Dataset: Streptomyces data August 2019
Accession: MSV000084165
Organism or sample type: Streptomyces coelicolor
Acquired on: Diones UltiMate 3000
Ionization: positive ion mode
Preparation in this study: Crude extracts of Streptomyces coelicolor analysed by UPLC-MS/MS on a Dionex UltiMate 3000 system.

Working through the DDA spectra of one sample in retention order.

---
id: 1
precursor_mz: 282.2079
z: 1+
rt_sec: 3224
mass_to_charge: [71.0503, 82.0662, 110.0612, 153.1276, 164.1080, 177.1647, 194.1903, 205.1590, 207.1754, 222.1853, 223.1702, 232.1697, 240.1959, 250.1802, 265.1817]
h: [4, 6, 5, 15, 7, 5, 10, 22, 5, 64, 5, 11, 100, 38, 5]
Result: Ion formula C16H28NO3+; adduct and structure open. Estimated probability 0.99.
Assigned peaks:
71.0503 C4H7O+
82.0662 C5H8N+
110.0612 C6H8NO+
153.1276 C10H17O+
164.1080 C10H14NO+
177.1647 C13H21+
194.1903 C13H24N+ (loss of C3H4O3)
205.1590 C14H21O+ (loss of C2H7NO2)
207.1754 C14H23O+ (loss of C2H5NO2)
222.1853 C14H24NO+ (loss of C2H4O2)
223.1702 C14H23O2+ (loss of C2H5NO)
232.1697 C15H22NO+ (loss of CH6O2)
240.1959 C14H26NO2+ (loss of C2H2O)
250.1802 C15H24NO2+ (loss of CH4O)
265.1817 C16H25O3+ (loss of NH3)

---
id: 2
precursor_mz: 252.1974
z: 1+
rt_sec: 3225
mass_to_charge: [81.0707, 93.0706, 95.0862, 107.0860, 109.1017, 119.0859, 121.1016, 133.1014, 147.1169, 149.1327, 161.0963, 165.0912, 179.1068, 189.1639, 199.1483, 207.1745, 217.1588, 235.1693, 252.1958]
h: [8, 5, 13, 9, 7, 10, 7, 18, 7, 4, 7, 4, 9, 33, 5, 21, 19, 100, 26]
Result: Ion formula C15H26NO2+; adduct and structure open. Estimated probability 1.00.
Assigned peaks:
81.0707 C6H9+
93.0706 C7H9+
95.0862 C7H11+
107.0860 C8H11+
109.1017 C8H13+
119.0859 C9H11+
121.1016 C9H13+
133.1014 C10H13+
147.1169 C11H15+
149.1327 C11H17+
165.0912 C10H13O2+ (loss of C5H13N)
179.1068 C11H15O2+ (loss of C4H11N)
189.1639 C14H21+ (loss of CH5NO2)
199.1483 C15H19+ (loss of 2 H2O + NH3)
207.1745 C14H23O+ (loss of CH3NO)
217.1588 C15H21O+ (loss of H2O + NH3)
235.1693 C15H23O2+ (loss of NH3)
252.1958 precursor

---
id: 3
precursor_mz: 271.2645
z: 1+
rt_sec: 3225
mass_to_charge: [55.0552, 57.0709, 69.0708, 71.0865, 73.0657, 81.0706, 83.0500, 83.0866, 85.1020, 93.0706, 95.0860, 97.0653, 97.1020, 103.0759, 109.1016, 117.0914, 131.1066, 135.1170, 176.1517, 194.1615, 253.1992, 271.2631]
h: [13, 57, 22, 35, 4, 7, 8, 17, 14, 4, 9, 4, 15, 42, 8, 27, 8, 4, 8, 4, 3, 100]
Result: Ion C17H35O2+, likely [M+H]+ of C17H34O2; structure open. Estimated probability 0.98.
Assigned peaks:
55.0552 C4H7+
57.0709 C4H9+
69.0708 C5H9+
71.0865 C5H11+
73.0657 C4H9O+
81.0706 C6H9+
83.0500 C5H7O+
83.0866 C6H11+
85.1020 C6H13+
93.0706 C7H9+
95.0860 C7H11+
97.0653 C6H9O+
97.1020 C7H13+
103.0759 C5H11O2+
109.1016 C8H13+
117.0914 C6H13O2+
131.1066 C7H15O2+
135.1170 C10H15+
271.2631 precursor
Ranked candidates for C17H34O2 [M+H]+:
Methyl hexadecanoate, CCCCCCCCCCCCCCCC(=O)OC (38%)
other (62%)

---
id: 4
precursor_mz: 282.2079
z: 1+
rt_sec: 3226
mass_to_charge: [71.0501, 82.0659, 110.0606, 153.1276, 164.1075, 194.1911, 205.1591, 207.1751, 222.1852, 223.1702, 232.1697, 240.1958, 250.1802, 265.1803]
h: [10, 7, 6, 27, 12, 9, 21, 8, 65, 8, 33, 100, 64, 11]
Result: Ion formula C16H28NO3+; adduct and structure open. Estimated probability 0.99.
Assigned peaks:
71.0501 C4H7O+
82.0659 C5H8N+
110.0606 C6H8NO+
153.1276 C10H17O+
164.1075 C10H14NO+
194.1911 C13H24N+ (loss of C3H4O3)
205.1591 C14H21O+ (loss of C2H7NO2)
207.1751 C14H23O+ (loss of C2H5NO2)
222.1852 C14H24NO+ (loss of C2H4O2)
223.1702 C14H23O2+ (loss of C2H5NO)
232.1697 C15H22NO+ (loss of CH6O2)
240.1958 C14H26NO2+ (loss of C2H2O)
250.1802 C15H24NO2+ (loss of CH4O)
265.1803 C16H25O3+ (loss of NH3)

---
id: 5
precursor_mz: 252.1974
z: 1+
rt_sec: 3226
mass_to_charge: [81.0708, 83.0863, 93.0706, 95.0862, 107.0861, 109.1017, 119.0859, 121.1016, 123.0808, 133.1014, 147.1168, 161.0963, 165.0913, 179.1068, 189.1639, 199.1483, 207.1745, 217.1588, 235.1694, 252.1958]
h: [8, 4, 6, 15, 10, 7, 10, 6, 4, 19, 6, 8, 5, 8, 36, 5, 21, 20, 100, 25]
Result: Ion formula C15H26NO2+; adduct and structure open. Estimated probability 1.00.
Assigned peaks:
81.0708 C6H9+
83.0863 C6H11+
93.0706 C7H9+
95.0862 C7H11+
107.0861 C8H11+
109.1017 C8H13+
119.0859 C9H11+
121.1016 C9H13+
123.0808 C8H11O+
133.1014 C10H13+
147.1168 C11H15+
165.0913 C10H13O2+ (loss of C5H13N)
179.1068 C11H15O2+ (loss of C4H11N)
189.1639 C14H21+ (loss of CH5NO2)
199.1483 C15H19+ (loss of 2 H2O + NH3)
207.1745 C14H23O+ (loss of CH3NO)
217.1588 C15H21O+ (loss of H2O + NH3)
235.1694 C15H23O2+ (loss of NH3)
252.1958 precursor

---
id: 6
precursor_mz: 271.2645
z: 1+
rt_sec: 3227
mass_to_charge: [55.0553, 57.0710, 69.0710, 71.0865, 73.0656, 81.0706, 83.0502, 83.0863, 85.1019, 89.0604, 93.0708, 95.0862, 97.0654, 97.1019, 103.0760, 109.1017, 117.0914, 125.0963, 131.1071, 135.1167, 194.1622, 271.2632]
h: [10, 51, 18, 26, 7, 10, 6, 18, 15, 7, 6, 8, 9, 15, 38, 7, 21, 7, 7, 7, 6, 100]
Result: Ion C17H35O2+, likely [M+H]+ of C17H34O2; structure open. Likely class: Fatty Acyls. Estimated probability 0.98.
Assigned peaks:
55.0553 C4H7+
57.0710 C4H9+
69.0710 C5H9+
71.0865 C5H11+
73.0656 C4H9O+
81.0706 C6H9+
83.0502 C5H7O+
83.0863 C6H11+
85.1019 C6H13+
93.0708 C7H9+
95.0862 C7H11+
97.0654 C6H9O+
97.1019 C7H13+
103.0760 C5H11O2+
109.1017 C8H13+
117.0914 C6H13O2+
125.0963 C8H13O+
131.1071 C7H15O2+
135.1167 C10H15+
271.2632 precursor
Ranked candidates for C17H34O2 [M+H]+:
Methyl hexadecanoate, CCCCCCCCCCCCCCCC(=O)OC (38%)
other (62%)

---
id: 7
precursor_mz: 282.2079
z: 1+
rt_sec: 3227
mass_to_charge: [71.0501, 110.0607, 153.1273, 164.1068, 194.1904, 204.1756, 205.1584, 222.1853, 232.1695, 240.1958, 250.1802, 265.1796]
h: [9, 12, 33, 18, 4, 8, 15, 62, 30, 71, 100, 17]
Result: Ion formula C16H28NO3+; adduct and structure open. Estimated probability 0.99.
Assigned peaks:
71.0501 C4H7O+
110.0607 C6H8NO+
153.1273 C10H17O+
164.1068 C10H14NO+
194.1904 C13H24N+ (loss of C3H4O3)
204.1756 C14H22N+ (loss of C2H6O3)
205.1584 C14H21O+ (loss of C2H7NO2)
222.1853 C14H24NO+ (loss of C2H4O2)
232.1695 C15H22NO+ (loss of CH6O2)
240.1958 C14H26NO2+ (loss of C2H2O)
250.1802 C15H24NO2+ (loss of CH4O)
265.1796 C16H25O3+ (loss of NH3)

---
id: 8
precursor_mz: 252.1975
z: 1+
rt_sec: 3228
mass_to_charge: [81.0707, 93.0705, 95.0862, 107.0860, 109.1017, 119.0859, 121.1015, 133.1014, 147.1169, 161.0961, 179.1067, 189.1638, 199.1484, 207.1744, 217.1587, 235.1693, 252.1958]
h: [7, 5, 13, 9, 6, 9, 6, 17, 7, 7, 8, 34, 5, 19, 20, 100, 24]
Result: Ion formula C15H26NO2+; adduct and structure open. Estimated probability 1.00.
Assigned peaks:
81.0707 C6H9+
93.0705 C7H9+
95.0862 C7H11+
107.0860 C8H11+
109.1017 C8H13+
119.0859 C9H11+
121.1015 C9H13+
133.1014 C10H13+
147.1169 C11H15+
179.1067 C11H15O2+ (loss of C4H11N)
189.1638 C14H21+ (loss of CH5NO2)
199.1484 C15H19+ (loss of 2 H2O + NH3)
207.1744 C14H23O+ (loss of CH3NO)
217.1587 C15H21O+ (loss of H2O + NH3)
235.1693 C15H23O2+ (loss of NH3)
252.1958 precursor

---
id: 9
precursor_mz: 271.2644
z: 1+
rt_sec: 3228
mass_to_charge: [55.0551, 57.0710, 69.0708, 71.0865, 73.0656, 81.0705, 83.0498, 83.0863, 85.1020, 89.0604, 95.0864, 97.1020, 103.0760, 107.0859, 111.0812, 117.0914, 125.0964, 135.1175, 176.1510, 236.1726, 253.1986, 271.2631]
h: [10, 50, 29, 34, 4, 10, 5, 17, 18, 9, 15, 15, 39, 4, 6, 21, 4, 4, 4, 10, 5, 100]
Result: Ion C17H35O2+, likely [M+H]+ of C17H34O2; structure open. Likely class: Fatty Acyls. Estimated probability 0.97.
Assigned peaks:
55.0551 C4H7+
57.0710 C4H9+
69.0708 C5H9+
71.0865 C5H11+
73.0656 C4H9O+
81.0705 C6H9+
83.0498 C5H7O+
83.0863 C6H11+
85.1020 C6H13+
95.0864 C7H11+
97.1020 C7H13+
103.0760 C5H11O2+
107.0859 C8H11+
111.0812 C7H11O+
117.0914 C6H13O2+
125.0964 C8H13O+
135.1175 C10H15+
271.2631 precursor
Ranked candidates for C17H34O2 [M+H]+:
Methyl hexadecanoate, CCCCCCCCCCCCCCCC(=O)OC (38%)
other (62%)

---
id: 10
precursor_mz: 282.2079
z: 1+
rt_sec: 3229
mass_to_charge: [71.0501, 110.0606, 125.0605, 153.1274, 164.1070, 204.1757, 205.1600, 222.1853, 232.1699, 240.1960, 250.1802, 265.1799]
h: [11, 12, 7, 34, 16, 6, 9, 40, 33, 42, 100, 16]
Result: Ion formula C16H28NO3+; adduct and structure open. Estimated probability 0.99.
Assigned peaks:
71.0501 C4H7O+
110.0606 C6H8NO+
125.0605 C7H9O2+
153.1274 C10H17O+
164.1070 C10H14NO+
204.1757 C14H22N+ (loss of C2H6O3)
205.1600 C14H21O+ (loss of C2H7NO2)
222.1853 C14H24NO+ (loss of C2H4O2)
232.1699 C15H22NO+ (loss of CH6O2)
240.1960 C14H26NO2+ (loss of C2H2O)
250.1802 C15H24NO2+ (loss of CH4O)
265.1799 C16H25O3+ (loss of NH3)

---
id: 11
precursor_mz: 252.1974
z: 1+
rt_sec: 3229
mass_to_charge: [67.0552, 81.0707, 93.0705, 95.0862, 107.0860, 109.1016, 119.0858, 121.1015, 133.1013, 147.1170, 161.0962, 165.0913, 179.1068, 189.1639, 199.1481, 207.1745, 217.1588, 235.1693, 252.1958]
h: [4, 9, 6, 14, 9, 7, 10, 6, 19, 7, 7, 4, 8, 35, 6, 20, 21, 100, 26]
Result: Ion formula C15H26NO2+; adduct and structure open. Estimated probability 1.00.
Assigned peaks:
67.0552 C5H7+
81.0707 C6H9+
93.0705 C7H9+
95.0862 C7H11+
107.0860 C8H11+
109.1016 C8H13+
119.0858 C9H11+
121.1015 C9H13+
133.1013 C10H13+
147.1170 C11H15+
165.0913 C10H13O2+ (loss of C5H13N)
179.1068 C11H15O2+ (loss of C4H11N)
189.1639 C14H21+ (loss of CH5NO2)
199.1481 C15H19+ (loss of 2 H2O + NH3)
207.1745 C14H23O+ (loss of CH3NO)
217.1588 C15H21O+ (loss of H2O + NH3)
235.1693 C15H23O2+ (loss of NH3)
252.1958 precursor

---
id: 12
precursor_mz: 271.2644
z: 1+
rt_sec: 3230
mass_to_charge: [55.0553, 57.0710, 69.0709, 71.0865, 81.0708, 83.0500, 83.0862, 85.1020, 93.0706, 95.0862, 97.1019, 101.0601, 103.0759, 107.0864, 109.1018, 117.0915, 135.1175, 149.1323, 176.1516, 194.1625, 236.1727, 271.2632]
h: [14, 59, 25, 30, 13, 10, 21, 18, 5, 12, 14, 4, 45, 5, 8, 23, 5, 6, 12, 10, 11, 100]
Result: Ion C17H35O2+, likely [M+H]+ of C17H34O2; structure open. Estimated probability 0.96.
Assigned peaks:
55.0553 C4H7+
57.0710 C4H9+
69.0709 C5H9+
71.0865 C5H11+
81.0708 C6H9+
83.0500 C5H7O+
83.0862 C6H11+
85.1020 C6H13+
93.0706 C7H9+
95.0862 C7H11+
97.1019 C7H13+
101.0601 C5H9O2+
103.0759 C5H11O2+
107.0864 C8H11+
109.1018 C8H13+
117.0915 C6H13O2+
135.1175 C10H15+
149.1323 C11H17+
271.2632 precursor
Ranked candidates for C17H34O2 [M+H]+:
Methyl hexadecanoate, CCCCCCCCCCCCCCCC(=O)OC (37%)
other (63%)

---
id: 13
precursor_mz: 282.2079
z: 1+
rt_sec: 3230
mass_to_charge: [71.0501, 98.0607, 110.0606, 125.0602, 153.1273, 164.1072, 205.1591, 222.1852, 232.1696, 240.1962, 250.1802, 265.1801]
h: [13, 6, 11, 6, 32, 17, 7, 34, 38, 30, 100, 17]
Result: Ion formula C16H28NO3+; adduct and structure open. Estimated probability 0.99.
Assigned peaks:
71.0501 C4H7O+
98.0607 C5H8NO+
110.0606 C6H8NO+
125.0602 C7H9O2+
153.1273 C10H17O+
164.1072 C10H14NO+
205.1591 C14H21O+ (loss of C2H7NO2)
222.1852 C14H24NO+ (loss of C2H4O2)
232.1696 C15H22NO+ (loss of CH6O2)
240.1962 C14H26NO2+ (loss of C2H2O)
250.1802 C15H24NO2+ (loss of CH4O)
265.1801 C16H25O3+ (loss of NH3)

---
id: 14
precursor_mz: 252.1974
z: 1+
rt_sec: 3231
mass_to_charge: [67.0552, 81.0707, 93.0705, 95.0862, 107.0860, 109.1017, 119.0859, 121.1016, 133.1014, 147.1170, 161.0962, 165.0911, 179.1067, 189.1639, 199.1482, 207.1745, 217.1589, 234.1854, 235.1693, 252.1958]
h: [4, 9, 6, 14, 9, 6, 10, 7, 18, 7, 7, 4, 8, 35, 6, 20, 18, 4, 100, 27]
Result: Ion formula C15H26NO2+; adduct and structure open. Estimated probability 1.00.
Assigned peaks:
67.0552 C5H7+
81.0707 C6H9+
93.0705 C7H9+
95.0862 C7H11+
107.0860 C8H11+
109.1017 C8H13+
119.0859 C9H11+
121.1016 C9H13+
133.1014 C10H13+
147.1170 C11H15+
165.0911 C10H13O2+ (loss of C5H13N)
179.1067 C11H15O2+ (loss of C4H11N)
189.1639 C14H21+ (loss of CH5NO2)
199.1482 C15H19+ (loss of 2 H2O + NH3)
207.1745 C14H23O+ (loss of CH3NO)
217.1589 C15H21O+ (loss of H2O + NH3)
234.1854 C15H24NO+ (loss of H2O)
235.1693 C15H23O2+ (loss of NH3)
252.1958 precursor

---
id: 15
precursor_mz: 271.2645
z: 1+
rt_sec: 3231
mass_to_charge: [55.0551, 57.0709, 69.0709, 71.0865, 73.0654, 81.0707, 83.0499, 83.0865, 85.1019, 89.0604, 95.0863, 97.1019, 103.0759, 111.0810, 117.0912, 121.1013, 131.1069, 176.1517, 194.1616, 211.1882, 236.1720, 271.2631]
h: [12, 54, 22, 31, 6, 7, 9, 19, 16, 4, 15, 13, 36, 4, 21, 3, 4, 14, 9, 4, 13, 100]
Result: Ion C17H35O2+, likely [M+H]+ of C17H34O2; structure open. Likely class: Fatty Acyls. Estimated probability 0.96.
Assigned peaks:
55.0551 C4H7+
57.0709 C4H9+
69.0709 C5H9+
71.0865 C5H11+
73.0654 C4H9O+
81.0707 C6H9+
83.0499 C5H7O+
83.0865 C6H11+
85.1019 C6H13+
95.0863 C7H11+
97.1019 C7H13+
103.0759 C5H11O2+
111.0810 C7H11O+
117.0912 C6H13O2+
121.1013 C9H13+
131.1069 C7H15O2+
271.2631 precursor
Ranked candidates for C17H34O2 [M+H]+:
Methyl hexadecanoate, CCCCCCCCCCCCCCCC(=O)OC (37%)
other (63%)

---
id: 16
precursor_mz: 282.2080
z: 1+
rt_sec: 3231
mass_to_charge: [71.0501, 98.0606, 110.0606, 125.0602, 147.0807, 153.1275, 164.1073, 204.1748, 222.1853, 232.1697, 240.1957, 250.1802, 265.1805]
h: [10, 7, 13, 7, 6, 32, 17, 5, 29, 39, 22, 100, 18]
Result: Ion formula C16H28NO3+; adduct and structure open. Estimated probability 0.99.
Assigned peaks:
71.0501 C4H7O+
98.0606 C5H8NO+
110.0606 C6H8NO+
125.0602 C7H9O2+
147.0807 C10H11O+
153.1275 C10H17O+
164.1073 C10H14NO+
204.1748 C14H22N+ (loss of C2H6O3)
222.1853 C14H24NO+ (loss of C2H4O2)
232.1697 C15H22NO+ (loss of CH6O2)
240.1957 C14H26NO2+ (loss of C2H2O)
250.1802 C15H24NO2+ (loss of CH4O)
265.1805 C16H25O3+ (loss of NH3)

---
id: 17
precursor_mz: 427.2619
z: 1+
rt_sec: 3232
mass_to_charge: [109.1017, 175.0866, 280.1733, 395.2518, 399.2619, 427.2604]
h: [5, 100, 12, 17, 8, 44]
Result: Unknown.

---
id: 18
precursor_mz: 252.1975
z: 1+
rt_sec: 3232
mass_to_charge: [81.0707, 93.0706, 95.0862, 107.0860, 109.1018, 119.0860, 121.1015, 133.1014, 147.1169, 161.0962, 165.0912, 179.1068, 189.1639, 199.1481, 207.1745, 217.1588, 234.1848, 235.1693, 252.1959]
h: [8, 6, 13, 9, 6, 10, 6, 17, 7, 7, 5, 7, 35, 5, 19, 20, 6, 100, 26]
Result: Ion formula C15H26NO2+; adduct and structure open. Estimated probability 1.00.
Assigned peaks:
81.0707 C6H9+
93.0706 C7H9+
95.0862 C7H11+
107.0860 C8H11+
109.1018 C8H13+
119.0860 C9H11+
121.1015 C9H13+
133.1014 C10H13+
147.1169 C11H15+
165.0912 C10H13O2+ (loss of C5H13N)
179.1068 C11H15O2+ (loss of C4H11N)
189.1639 C14H21+ (loss of CH5NO2)
199.1481 C15H19+ (loss of 2 H2O + NH3)
207.1745 C14H23O+ (loss of CH3NO)
217.1588 C15H21O+ (loss of H2O + NH3)
234.1848 C15H24NO+ (loss of H2O)
235.1693 C15H23O2+ (loss of NH3)
252.1959 precursor

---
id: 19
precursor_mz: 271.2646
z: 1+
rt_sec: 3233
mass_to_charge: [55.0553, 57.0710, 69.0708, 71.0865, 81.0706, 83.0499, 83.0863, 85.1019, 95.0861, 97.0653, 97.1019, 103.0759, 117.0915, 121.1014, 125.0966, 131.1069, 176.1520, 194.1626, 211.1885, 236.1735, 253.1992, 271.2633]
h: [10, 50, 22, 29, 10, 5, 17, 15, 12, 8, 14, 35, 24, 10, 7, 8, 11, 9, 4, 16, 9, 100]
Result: Ion C17H35O2+, likely [M+H]+ of C17H34O2; structure open. Likely class: Fatty Acyls. Estimated probability 0.96.
Assigned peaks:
55.0553 C4H7+
57.0710 C4H9+
69.0708 C5H9+
71.0865 C5H11+
81.0706 C6H9+
83.0499 C5H7O+
83.0863 C6H11+
85.1019 C6H13+
95.0861 C7H11+
97.0653 C6H9O+
97.1019 C7H13+
103.0759 C5H11O2+
117.0915 C6H13O2+
121.1014 C9H13+
125.0966 C8H13O+
131.1069 C7H15O2+
271.2633 precursor
Ranked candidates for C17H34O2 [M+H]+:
Methyl hexadecanoate, CCCCCCCCCCCCCCCC(=O)OC (37%)
other (63%)

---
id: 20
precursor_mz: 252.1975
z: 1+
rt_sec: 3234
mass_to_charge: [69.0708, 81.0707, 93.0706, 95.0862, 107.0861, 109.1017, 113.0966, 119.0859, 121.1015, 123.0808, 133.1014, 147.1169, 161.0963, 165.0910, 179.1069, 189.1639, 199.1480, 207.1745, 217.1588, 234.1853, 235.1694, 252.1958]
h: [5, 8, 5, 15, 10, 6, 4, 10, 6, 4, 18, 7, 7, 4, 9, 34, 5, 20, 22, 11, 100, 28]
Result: Ion formula C15H26NO2+; adduct and structure open. Estimated probability 1.00.
Assigned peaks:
69.0708 C5H9+
81.0707 C6H9+
93.0706 C7H9+
95.0862 C7H11+
107.0861 C8H11+
109.1017 C8H13+
113.0966 C7H13O+
119.0859 C9H11+
121.1015 C9H13+
123.0808 C8H11O+
133.1014 C10H13+
147.1169 C11H15+
165.0910 C10H13O2+ (loss of C5H13N)
179.1069 C11H15O2+ (loss of C4H11N)
189.1639 C14H21+ (loss of CH5NO2)
199.1480 C15H19+ (loss of 2 H2O + NH3)
207.1745 C14H23O+ (loss of CH3NO)
217.1588 C15H21O+ (loss of H2O + NH3)
234.1853 C15H24NO+ (loss of H2O)
235.1694 C15H23O2+ (loss of NH3)
252.1958 precursor
